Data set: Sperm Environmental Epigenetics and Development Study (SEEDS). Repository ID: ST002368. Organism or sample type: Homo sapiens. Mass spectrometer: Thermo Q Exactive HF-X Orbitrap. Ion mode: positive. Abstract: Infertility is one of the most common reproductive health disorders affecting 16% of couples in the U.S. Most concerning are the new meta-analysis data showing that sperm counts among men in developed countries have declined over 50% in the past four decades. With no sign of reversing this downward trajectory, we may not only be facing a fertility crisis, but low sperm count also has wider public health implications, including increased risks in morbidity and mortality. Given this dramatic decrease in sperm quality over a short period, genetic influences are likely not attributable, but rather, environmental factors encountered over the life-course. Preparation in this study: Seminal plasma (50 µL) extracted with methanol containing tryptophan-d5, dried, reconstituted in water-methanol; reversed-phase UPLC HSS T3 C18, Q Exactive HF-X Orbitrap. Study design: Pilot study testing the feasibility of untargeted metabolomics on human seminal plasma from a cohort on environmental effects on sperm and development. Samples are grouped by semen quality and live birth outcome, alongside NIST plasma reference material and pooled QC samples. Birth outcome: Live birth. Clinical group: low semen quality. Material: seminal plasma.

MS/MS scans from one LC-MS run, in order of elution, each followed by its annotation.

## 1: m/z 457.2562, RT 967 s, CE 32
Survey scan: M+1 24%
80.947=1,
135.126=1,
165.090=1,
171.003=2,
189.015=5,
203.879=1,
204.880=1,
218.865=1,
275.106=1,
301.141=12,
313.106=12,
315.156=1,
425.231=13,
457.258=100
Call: C25H38NaO6+; most likely C25H38O6 as [M+Na]+. No structure assigned. Estimated probability 0.96.

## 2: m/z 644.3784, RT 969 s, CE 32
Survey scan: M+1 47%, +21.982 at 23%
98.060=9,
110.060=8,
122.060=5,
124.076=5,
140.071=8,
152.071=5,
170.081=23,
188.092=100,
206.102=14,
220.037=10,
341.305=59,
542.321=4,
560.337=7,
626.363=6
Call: C29H59NO12P+; most likely C29H58NO12P as [M+H]+. No structure assigned. Likely class: Glycerophospholipids. Estimated probability 0.96.
Possible structures for C29H58NO12P [M+H]+ (probability): CCCCCCCCCCCCCCCCCC(=O)OCC(O)COP(=O)(O)OCCNCC1(O)OCC(O)C(O)C1O 0.09; CCCCCCCCCCCCCCCCCC(=O)OC(CO)COP(=O)(O)OCCNCC1(O)OCC(O)C(O)C1O 0.04; not listed 0.87

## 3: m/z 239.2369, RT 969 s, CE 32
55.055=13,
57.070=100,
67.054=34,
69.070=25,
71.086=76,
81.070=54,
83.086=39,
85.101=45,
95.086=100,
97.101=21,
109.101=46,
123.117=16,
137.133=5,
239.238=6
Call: Ion formula C16H31O+; adduct and structure open. Likely class: Fatty Acyls. Estimated probability 1.00.

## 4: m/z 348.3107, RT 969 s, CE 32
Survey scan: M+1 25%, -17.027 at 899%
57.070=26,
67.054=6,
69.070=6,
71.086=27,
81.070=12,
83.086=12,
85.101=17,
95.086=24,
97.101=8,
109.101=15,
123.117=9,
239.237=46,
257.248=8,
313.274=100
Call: Assigned ions: 313.274 C19H37O3+, 239.237 C16H31O+. [M+NH4]+ of C19H38O4. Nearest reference: MG 16:0; the fit is partial. Belongs to monoacylglycerol.

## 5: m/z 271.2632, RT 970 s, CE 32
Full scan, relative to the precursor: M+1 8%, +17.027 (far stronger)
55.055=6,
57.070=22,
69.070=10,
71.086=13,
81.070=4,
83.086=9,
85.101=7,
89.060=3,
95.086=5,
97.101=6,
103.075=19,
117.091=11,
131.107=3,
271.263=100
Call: C17H35O2+; most likely C17H34O2 as [M+H]+. No structure assigned. Likely class: Fatty Acyls. Estimated probability 0.99.
Possible structures for C17H34O2 [M+H]+ (probability): Methyl hexadecanoate, CCCCCCCCCCCCCCCC(=O)OC 0.38; not listed 0.62

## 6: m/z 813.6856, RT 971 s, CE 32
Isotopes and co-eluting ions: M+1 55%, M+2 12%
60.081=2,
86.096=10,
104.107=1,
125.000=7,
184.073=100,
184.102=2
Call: [M+H]+ of SM 42:2;O2, C47H93N2O6P (rule-based lipid annotation). Sum composition; the individual chains are not resolved.

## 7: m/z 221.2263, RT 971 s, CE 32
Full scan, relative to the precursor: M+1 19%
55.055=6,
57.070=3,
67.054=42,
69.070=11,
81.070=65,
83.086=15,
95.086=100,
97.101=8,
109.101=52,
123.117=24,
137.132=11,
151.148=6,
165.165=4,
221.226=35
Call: Ion formula C16H29+; adduct and structure open. Estimated probability 1.00.

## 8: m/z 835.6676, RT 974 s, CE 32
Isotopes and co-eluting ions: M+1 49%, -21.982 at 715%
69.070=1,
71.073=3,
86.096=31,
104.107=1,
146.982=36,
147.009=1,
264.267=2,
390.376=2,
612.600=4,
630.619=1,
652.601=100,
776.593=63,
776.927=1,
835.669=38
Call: Fragment formulas: 776.593 C44H84NNaO6P+, 652.601 C42H79NNaO2+, 146.982 C2H5NaO4P+, 86.096 C5H12N+. [M+Na]+ of SM 42:2;O2, C47H93N2O6P. Estimated probability 0.96.

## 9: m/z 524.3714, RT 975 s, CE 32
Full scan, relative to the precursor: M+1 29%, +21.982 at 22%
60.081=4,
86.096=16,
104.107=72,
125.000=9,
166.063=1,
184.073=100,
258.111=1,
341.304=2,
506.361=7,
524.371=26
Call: Main product ions: 184.073 C5H15NO4P+, 104.107 C5H14NO+. Lipid: LPC 18:0 (C26H54NO7P, [M+H]+).

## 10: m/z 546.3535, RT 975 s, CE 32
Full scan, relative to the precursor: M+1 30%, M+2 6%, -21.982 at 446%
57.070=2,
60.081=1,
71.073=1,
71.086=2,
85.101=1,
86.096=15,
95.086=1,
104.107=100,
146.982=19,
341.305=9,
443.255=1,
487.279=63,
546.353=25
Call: LPC 18:0, C26H54NO7P, [M+Na]+ (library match). Belongs to lysophosphatidylcholine.

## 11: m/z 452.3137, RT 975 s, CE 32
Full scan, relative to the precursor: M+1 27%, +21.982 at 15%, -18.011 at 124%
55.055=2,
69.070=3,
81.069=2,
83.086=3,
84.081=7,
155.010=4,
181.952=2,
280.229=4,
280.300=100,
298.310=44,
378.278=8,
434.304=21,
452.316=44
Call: Assigned ions: 298.310 C19H40NO+, 280.300 C19H38N+, 155.010 C3H8O5P+, 84.081 C5H10N+. [M+H]+ of C22H46NO6P. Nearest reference: LPE O-17:1; the fit is partial. The chain is known only by its carbons and double bonds. Belongs to ether lysophosphatidylethanolamine.

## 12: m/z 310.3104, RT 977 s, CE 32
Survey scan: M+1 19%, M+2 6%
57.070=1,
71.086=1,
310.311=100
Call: Ion formula C20H40NO+; adduct and structure open. Estimated probability 0.99.

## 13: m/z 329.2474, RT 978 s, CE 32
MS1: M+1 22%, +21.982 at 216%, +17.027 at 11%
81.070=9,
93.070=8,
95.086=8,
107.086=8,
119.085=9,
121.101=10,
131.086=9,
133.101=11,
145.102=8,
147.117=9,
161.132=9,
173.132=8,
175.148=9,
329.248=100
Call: Ion formula C22H33O2+; adduct and structure open. Likely class: Fatty Acyls. Estimated probability 1.00.

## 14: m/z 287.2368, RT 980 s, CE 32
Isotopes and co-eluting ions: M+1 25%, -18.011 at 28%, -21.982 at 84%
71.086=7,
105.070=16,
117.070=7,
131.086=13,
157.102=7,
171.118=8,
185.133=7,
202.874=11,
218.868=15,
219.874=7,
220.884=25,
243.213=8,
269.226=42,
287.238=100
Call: Ion formula C20H31O+; adduct and structure open. Estimated probability 1.00.

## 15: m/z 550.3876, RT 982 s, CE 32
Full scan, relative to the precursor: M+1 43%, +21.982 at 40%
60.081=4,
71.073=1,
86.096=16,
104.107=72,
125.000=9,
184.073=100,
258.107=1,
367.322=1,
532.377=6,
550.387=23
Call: Level 3: LPC 20:1 | C28H56NO7P | [M+H]+. The chain is known only by its carbons and double bonds.

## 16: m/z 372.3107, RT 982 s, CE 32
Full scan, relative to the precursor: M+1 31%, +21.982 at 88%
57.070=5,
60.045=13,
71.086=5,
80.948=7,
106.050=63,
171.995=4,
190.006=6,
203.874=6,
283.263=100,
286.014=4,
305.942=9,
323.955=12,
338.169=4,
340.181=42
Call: Ion formula C21H42NO4+; adduct and structure open. Likely class: Carboxylic acids and derivatives. Estimated probability 1.00.

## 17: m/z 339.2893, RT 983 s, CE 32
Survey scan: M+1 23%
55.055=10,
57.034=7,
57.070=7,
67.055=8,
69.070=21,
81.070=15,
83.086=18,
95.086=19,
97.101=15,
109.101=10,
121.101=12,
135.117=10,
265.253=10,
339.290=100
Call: Ion formula C21H39O3+; adduct and structure open. Likely class: Glycerolipids. Possibly formed in the source. Estimated probability 1.00.

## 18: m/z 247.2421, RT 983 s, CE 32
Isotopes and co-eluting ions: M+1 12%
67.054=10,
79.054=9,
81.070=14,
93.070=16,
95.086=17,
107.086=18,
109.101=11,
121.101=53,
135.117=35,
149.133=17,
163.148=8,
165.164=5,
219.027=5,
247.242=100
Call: Ion formula C18H31+; adduct and structure open. Possibly formed in the source. Estimated probability 1.00.

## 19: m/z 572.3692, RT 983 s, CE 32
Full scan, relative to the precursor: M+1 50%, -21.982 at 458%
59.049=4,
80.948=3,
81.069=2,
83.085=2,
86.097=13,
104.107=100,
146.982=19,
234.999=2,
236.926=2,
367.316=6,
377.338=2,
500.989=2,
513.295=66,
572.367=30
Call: Main product ions: 513.295 C25H47NaO7P+, 146.982 C2H5NaO4P+, 104.107 C5H14NO+. C28H56NNaO7P+; most likely C28H56NO7P as [M+Na]+. No structure assigned. Likely class: Glycerophospholipids. Estimated probability 0.98.

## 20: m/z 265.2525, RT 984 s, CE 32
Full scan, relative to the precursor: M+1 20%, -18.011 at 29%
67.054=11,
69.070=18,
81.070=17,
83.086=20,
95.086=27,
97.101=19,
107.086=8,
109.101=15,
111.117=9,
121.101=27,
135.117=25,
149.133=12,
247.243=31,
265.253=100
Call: Ion formula C18H33O+; adduct and structure open. Likely class: Fatty Acyls. Possibly formed in the source. Estimated probability 1.00.

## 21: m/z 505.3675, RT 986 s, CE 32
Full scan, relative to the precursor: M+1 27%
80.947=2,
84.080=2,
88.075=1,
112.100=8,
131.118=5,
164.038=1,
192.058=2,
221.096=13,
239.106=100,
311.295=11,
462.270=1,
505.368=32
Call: C26H53N2O5S+; most likely C26H52N2O5S as [M+H]+. No structure assigned. Estimated probability 0.96.
Possible structures for C26H52N2O5S [M+H]+ (probability): CCCCCCCCCCCCCCCCCC(=O)OCCN1CCN(CCS(=O)(=O)O)CC1 (in silico) 0.21; not listed 0.79

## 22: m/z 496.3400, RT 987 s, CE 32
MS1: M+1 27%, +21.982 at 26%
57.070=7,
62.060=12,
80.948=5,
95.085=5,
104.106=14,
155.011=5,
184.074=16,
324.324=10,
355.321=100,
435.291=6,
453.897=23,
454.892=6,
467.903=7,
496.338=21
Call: Fragment formulas: 355.321 C22H43O3+, 184.074 C5H15NO4P+, 104.106 C5H14NO+, 62.060 C2H8NO+. Ion formula C24H51NO7P+; adduct and structure open. Likely class: Glycerophospholipids. Estimated probability 1.00.

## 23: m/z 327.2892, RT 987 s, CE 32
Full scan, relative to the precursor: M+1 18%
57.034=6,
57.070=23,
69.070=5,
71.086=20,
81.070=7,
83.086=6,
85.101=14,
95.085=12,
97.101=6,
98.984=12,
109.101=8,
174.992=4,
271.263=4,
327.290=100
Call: Ion formula C20H39O3+; adduct and structure open. Likely class: Glycerolipids. Estimated probability 1.00.

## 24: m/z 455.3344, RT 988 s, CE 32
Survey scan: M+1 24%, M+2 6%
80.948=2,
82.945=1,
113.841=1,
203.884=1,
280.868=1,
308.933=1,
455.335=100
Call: No annotation.

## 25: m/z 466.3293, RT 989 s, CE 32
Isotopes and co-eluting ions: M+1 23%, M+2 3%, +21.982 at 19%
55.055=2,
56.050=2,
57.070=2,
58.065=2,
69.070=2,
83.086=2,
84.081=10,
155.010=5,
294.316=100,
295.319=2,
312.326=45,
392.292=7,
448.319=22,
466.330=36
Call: C23H49NO6P+; most likely C23H48NO6P as [M+H]+. No structure assigned. Likely class: Glycerophospholipids. Estimated probability 0.97.

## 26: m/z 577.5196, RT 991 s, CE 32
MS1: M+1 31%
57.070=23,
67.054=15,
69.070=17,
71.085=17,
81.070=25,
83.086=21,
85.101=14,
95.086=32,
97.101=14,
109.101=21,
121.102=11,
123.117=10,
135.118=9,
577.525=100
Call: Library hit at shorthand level: DG 34:1 | C37H70O5 | [M+H-H2O]+. Only the total of carbons and double bonds is known. (diacylglycerol)

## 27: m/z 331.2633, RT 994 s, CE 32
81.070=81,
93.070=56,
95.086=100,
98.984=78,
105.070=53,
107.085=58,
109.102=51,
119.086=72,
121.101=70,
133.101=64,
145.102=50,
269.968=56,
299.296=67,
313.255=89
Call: Ion formula C22H35O2+; adduct and structure open. Estimated probability 1.00.

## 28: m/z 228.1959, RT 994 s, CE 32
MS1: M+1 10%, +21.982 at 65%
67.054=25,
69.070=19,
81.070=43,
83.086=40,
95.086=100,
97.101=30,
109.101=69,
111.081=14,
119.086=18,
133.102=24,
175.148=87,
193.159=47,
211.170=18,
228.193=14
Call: Ion formula C13H26NO2+; adduct and structure open. Likely class: Fatty Acyls. Estimated probability 1.00.

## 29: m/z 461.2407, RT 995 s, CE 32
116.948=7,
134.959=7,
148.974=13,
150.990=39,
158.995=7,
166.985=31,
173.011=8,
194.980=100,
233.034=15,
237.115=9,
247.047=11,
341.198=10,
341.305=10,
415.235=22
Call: No confident match or formula.

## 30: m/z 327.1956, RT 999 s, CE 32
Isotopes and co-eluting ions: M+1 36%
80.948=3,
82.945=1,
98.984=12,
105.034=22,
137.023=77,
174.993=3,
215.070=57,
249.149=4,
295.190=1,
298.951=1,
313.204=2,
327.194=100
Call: Ion formula C21H27O3+; adduct and structure open. Likely class: Benzene and substituted derivatives. Estimated probability 1.00.

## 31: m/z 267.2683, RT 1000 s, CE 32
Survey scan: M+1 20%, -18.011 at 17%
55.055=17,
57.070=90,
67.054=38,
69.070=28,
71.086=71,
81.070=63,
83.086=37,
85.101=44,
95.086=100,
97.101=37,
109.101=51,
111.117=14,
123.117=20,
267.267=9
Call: Ion formula C18H35O+; adduct and structure open. Likely class: Fatty Acyls. Estimated probability 1.00.

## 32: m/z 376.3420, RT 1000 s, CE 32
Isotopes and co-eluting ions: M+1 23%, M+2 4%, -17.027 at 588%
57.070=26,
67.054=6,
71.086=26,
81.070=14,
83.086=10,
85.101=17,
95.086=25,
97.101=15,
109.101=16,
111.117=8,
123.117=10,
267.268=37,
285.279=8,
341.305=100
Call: Fragments: 341.305 C21H41O3+, 267.268 C18H35O+, 71.086 C5H11+. [M+NH4]+ of C21H42O4. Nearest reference: MG 18:0; the fit is partial. Belongs to monoacylglycerol.

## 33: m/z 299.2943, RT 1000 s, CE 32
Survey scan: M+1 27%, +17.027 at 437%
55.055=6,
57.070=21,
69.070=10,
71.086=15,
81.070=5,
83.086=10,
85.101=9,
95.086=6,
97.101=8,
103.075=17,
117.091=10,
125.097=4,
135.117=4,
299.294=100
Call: C19H39O2+; most likely C19H38O2 as [M+H]+. No structure assigned. Likely class: Fatty Acyls. Estimated probability 0.95.
